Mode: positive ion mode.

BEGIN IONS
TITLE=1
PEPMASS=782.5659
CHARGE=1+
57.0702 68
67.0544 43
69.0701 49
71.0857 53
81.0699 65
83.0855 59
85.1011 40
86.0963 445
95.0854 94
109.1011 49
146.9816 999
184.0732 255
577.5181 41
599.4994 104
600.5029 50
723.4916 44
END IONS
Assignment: Tentative composition C42H82NNaO8P+. Class: Glycerophospholipids. Retention 341 s.
Annotated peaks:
  723.4916 C39H73NaO8P+ (loss of C3H9N)
  146.9816 C2H5NaO4P+
  109.1011 C8H13+
  95.0854 C7H11+
  86.0963 C5H12N+
  85.1011 C6H13+
  83.0855 C6H11+
  81.0699 C6H9+
  71.0857 C5H11+
  69.0701 C5H9+
  67.0544 C5H7+
  57.0702 C4H9+

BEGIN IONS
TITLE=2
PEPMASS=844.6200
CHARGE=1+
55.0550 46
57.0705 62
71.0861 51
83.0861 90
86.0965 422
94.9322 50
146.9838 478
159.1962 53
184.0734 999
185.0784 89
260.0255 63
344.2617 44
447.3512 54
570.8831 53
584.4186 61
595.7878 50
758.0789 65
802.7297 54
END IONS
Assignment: Ion formula C48H88NNaO7P+; adduct and structure open. Class: Glycerophospholipids. Another ion of the same compound would help confirm this. Retention 404 s.
Annotated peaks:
  584.4186 C34H60NNaO3P+
  146.9838 C4H4O4P+
  86.0965 C5H12N+
  83.0861 C6H11+
  71.0861 C5H11+
  57.0705 C4H9+
  55.0550 C4H7+

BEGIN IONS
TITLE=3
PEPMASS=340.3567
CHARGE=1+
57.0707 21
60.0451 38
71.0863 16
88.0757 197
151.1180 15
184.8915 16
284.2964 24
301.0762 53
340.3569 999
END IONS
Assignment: C22H46NO+; most likely C22H45NO as [M+H]+. No structure assigned. Retention 364 s.
Chance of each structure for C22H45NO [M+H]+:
  N-octadecylbutanamide, CCCCCCCCCCCCCCCCCCNC(=O)CCC: 47%
  2-methyl-N-octadecylpropanamide, CCCCCCCCCCCCCCCCCCNC(=O)C(C)C: 4%
  something else: 49%
Annotated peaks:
  340.3569 C22H46NO+ precursor
  284.2964 C18H38NO+ (loss of C4H8)
  88.0757 C4H10NO+
  71.0863 C5H11+
  60.0451 C2H6NO+
  57.0707 C4H9+

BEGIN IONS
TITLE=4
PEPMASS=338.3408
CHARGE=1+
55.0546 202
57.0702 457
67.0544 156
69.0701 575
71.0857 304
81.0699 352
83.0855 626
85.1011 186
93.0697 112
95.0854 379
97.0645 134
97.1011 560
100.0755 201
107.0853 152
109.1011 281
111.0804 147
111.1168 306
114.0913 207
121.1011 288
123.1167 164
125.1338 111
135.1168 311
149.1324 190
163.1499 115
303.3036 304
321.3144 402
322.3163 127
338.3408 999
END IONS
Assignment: Ion formula C22H44NO+; adduct and structure open. Class: Fatty Acyls. Retention 342 s.
Annotated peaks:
  338.3408 C22H44NO+ precursor
  321.3144 C22H41O+ (loss of NH3)
  303.3036 C22H39+ (loss of H2O + NH3)
  149.1324 C11H17+ (loss of C11H27NO)
  135.1168 C10H15+
  125.1338 C9H17+
  123.1167 C9H15+
  121.1011 C9H13+
  114.0913 C6H12NO+
  111.1168 C8H15+
  111.0804 C7H11O+
  109.1011 C8H13+
  107.0853 C8H11+
  100.0755 C5H10NO+
  97.1011 C7H13+
  97.0645 C6H9O+
  95.0854 C7H11+
  93.0697 C7H9+
  85.1011 C6H13+
  83.0855 C6H11+
  81.0699 C6H9+
  71.0857 C5H11+
  69.0701 C5H9+
  67.0544 C5H7+
  57.0702 C4H9+
  55.0546 C4H7+

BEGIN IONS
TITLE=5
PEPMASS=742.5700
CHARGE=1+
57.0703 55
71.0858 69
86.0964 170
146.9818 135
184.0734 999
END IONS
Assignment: C42H81NO7P+; most likely C42H80NO7P as [M+H]+. No structure assigned. Class: Glycerophospholipids. Retention 352 s.
Annotated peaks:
  184.0734 C5H15NO4P+
  86.0964 C5H12N+
  71.0858 C5H11+
  57.0703 C4H9+

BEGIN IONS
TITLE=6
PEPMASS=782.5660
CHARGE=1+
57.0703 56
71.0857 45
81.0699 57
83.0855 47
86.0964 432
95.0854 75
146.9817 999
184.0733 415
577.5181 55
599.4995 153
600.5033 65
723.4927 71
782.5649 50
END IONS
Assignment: Tentative composition C42H82NNaO8P+. Class: Glycerophospholipids. Retention 362 s.
Annotated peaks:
  782.5649 C42H82NNaO8P+ precursor
  723.4927 C39H73NaO8P+ (loss of C3H9N)
  146.9817 C2H5NaO4P+
  95.0854 C7H11+
  86.0964 C5H12N+
  83.0855 C6H11+
  81.0699 C6H9+
  71.0857 C5H11+
  57.0703 C4H9+

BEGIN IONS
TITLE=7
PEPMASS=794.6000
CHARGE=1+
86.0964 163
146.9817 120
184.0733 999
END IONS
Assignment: C46H85NO7P+; most likely C46H84NO7P as [M+H]+. No structure assigned. Class: Glycerophospholipids. Retention 342 s.
Annotated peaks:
  184.0733 C5H15NO4P+
  86.0964 C5H12N+

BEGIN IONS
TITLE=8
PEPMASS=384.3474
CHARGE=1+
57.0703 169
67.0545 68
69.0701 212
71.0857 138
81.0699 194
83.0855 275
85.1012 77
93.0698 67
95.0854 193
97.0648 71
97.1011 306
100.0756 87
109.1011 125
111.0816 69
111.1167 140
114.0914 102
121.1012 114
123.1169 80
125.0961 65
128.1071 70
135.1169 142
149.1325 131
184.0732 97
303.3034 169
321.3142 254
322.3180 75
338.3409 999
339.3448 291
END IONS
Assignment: C23H46NO3+; most likely C23H45NO3 as [M+H]+. No structure assigned. Retention 343 s.
Annotated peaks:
  338.3409 C22H44NO+ (loss of CH2O2)
  321.3142 C22H41O+ (loss of CH5NO2)
  303.3034 C22H39+ (loss of CH7NO3)
  149.1325 C11H17+
  135.1169 C10H15+
  128.1071 C7H14NO+
  125.0961 C8H13O+
  123.1169 C9H15+
  121.1012 C9H13+
  114.0914 C6H12NO+
  111.1167 C8H15+
  111.0816 C7H11O+
  109.1011 C8H13+
  100.0756 C5H10NO+
  97.1011 C7H13+
  97.0648 C6H9O+
  95.0854 C7H11+
  93.0698 C7H9+
  85.1012 C6H13+
  83.0855 C6H11+
  81.0699 C6H9+
  71.0857 C5H11+
  69.0701 C5H9+
  67.0545 C5H7+
  57.0703 C4H9+

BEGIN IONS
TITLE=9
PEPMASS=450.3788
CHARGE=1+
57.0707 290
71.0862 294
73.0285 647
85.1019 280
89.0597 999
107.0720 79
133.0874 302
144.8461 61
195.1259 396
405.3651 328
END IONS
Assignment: Ion formula C24H52NO6+; adduct and structure open. Class: Carboxylic acids and derivatives. Retention 350 s.
Annotated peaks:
  85.1019 C6H13+
  73.0285 C3H5O2+
  71.0862 C5H11+
  57.0707 C4H9+

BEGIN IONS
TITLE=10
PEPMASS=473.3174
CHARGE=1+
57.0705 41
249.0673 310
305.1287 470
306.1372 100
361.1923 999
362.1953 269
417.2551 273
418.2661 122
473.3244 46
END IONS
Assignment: C29H46O3P+; most likely C29H45O3P as [M+H]+. No structure assigned. Class: Benzene and substituted derivatives. Retention 354 s.
Chance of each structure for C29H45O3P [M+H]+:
  CC(C)(C)c1ccc(OP(C)(=O)Oc2ccc(C(C)(C)C)cc2C(C)(C)C)c(C(C)(C)C)c1: 25%
  bis(2,4-ditert-butylphenyl) methyl phosphite, COP(Oc1ccc(C(C)(C)C)cc1C(C)(C)C)Oc1ccc(C(C)(C)C)cc1C(C)(C)C: 14%
  Cc1cc(C(C)(C)C)c(OP(O)Oc2ccc(C(C)(C)C)cc2C(C)(C)C)c(C(C)(C)C)c1: 11%
  something else: 50%
Annotated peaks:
  417.2551 C25H38O3P+ (loss of C4H8)
  361.1923 C21H30O3P+ (loss of C8H16)
  305.1287 C17H22O3P+ (loss of C12H24)
  249.0673 C13H14O3P+
  57.0705 C4H9+

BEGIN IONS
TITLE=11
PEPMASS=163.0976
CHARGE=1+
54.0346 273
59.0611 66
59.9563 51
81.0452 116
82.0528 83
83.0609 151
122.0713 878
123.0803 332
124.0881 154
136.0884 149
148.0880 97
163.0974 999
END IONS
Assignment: Ion formula C8H11N4+; adduct and structure open. Retention 390 s.
Annotated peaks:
  163.0974 C8H11N4+ precursor
  124.0881 C6H10N3+ (loss of C2HN)
  122.0713 C6H8N3+ (loss of C2H3N)
  83.0609 C4H7N2+ (loss of C4H4N2)
  81.0452 C4H5N2+ (loss of C4H6N2)
  59.0611 C2H7N2+ (loss of C6H4N2)
  54.0346 C3H4N+ (loss of C5H7N3)

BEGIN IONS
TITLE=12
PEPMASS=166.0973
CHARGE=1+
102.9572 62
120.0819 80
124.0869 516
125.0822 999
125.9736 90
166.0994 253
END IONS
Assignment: C8H12N3O+; most likely C8H11N3O as [M+H]+. No structure assigned. Retention 390 s.
Chance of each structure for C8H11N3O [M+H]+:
  N-(2,5-dimethylpyrimidin-4-yl)acetamide, CC(=O)Nc1nc(C)ncc1C (in silico): 9%
  CC(=O)Nc1cnc(C)nc1C (in silico): 4%
  CC(=O)Nc1nc(C)cnc1C (in silico): 4%
  something else: 83%
Annotated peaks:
  124.0869 C6H10N3+ (loss of C2H2O)

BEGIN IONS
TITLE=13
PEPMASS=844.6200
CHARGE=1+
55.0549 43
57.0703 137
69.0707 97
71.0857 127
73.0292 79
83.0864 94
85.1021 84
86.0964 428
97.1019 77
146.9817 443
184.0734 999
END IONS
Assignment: Ion formula C48H88NNaO7P+; adduct and structure open. Class: Glycerophospholipids. Another ion of the same compound would help confirm this. Retention 344 s.
Annotated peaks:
  146.9817 C2H5NaO4P+
  97.1019 C7H13+
  86.0964 C5H12N+
  85.1021 C6H13+
  83.0864 C6H11+
  73.0292 C3H5O2+
  71.0857 C5H11+
  69.0707 C5H9+
  57.0703 C4H9+
  55.0549 C4H7+

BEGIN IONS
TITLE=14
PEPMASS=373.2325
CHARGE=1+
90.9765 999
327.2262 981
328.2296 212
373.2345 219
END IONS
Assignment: No annotation. Retention 393 s.

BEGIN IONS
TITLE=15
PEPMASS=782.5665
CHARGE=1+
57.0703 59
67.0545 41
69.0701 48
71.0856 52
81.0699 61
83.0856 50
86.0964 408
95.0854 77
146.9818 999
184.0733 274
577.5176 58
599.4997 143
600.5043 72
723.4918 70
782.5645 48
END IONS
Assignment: [M+Na]+ of PC 34:1, C42H82NO8P. Retention 427 s.
Annotated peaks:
  782.5645 C42H82NNaO8P+ precursor
  723.4918 C39H73NaO8P+ (loss of C3H9N)
  146.9818 C2H5NaO4P+
  95.0854 C7H11+
  86.0964 C5H12N+
  83.0856 C6H11+
  81.0699 C6H9+
  71.0856 C5H11+
  69.0701 C5H9+
  67.0545 C5H7+
  57.0703 C4H9+

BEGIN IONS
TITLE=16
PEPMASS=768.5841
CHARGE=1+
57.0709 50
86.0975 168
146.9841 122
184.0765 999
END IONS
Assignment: Ion formula C44H83NO7P+; adduct and structure open. Class: Glycerophospholipids. Retention 410 s.
Annotated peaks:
  184.0765 C12H10NO+
  146.9841 C4H4O4P+
  86.0975 C5H12N+
  57.0709 C4H9+

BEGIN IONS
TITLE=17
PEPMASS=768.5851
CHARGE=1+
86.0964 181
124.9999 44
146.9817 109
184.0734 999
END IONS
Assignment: Ion formula C44H83NO7P+; adduct and structure open. Class: Glycerophospholipids. Retention 342 s.
Annotated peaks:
  184.0734 C5H15NO4P+
  124.9999 C2H6O4P+
  86.0964 C5H12N+

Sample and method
Instrument: Q Exactive
Run type: blank
Method: C18 RP-UHPLC, positive mode, Q Exactive
Study: ONR HumanStudy
Keywords: Sleep
